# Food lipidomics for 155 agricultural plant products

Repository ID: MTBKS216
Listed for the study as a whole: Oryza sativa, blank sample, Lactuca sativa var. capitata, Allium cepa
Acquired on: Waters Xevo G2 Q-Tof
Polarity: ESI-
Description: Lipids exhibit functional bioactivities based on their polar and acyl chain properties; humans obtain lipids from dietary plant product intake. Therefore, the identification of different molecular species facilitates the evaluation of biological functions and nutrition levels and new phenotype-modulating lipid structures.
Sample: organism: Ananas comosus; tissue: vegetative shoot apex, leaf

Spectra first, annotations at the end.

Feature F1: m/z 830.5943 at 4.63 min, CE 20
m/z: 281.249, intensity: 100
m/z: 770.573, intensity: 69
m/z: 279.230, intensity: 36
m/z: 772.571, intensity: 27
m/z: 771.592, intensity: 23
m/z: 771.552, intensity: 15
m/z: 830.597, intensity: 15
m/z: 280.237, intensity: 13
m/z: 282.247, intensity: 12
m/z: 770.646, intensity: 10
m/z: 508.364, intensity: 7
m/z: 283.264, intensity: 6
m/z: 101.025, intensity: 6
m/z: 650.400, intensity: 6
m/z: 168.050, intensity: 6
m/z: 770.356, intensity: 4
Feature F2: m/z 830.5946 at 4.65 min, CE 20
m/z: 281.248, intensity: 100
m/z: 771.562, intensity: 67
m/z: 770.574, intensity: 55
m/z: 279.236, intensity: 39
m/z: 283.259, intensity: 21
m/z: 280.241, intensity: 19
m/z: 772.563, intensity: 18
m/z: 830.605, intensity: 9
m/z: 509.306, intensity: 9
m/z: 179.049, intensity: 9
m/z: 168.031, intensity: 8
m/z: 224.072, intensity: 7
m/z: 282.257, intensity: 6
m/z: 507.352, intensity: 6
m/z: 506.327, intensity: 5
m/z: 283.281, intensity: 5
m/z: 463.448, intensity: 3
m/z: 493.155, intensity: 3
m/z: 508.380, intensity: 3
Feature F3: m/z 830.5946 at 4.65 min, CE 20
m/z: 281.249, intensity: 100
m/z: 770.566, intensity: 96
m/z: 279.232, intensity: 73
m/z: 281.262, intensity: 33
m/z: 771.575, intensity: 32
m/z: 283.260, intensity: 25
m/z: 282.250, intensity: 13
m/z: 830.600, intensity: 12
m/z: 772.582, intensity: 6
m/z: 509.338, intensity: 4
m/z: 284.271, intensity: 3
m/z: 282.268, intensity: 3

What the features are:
F1 (830.5943): Lipid: PC 18:1_18:1 (C44H84NO8P, [M+HCOO]-). Chain lengths come from the fragments; sn-positions and double-bond positions are open.
Fragment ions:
- 830.597: C45H85NO10P- (precursor)
- 771.592: C44H84O8P-
- 771.552: C43H80O9P-
- 770.573: C43H81NO8P-
- 650.400: C32H61NO10P-
- 508.364: C29H50NO6-
- 283.264: C18H35O2-
- 281.249: C18H33O2-
- 101.025: C4H5O3-
F2 (830.5946): phosphatidylcholine; PC 18:1_18:1; C44H84NO8P; [M+HCOO]-.
Fragment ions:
- 771.562: C43H80O9P-
- 770.574: C43H81NO8P-
- 506.327: C25H49NO7P-
- 281.248: C18H33O2-
- 179.049: C6H12O4P-
- 168.031: C7H6NO4-
F3 (830.5946): PC 18:1_18:1, C44H84NO8P, [M+HCOO]-; phosphatidylcholine by its class-specific fragments.
Fragment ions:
- 830.600: C45H85NO10P- (precursor)
- 772.582: C43H83NO8P-
- 770.566: C43H81NO8P-
- 281.249: C18H33O2-
- 279.232: C18H31O2-
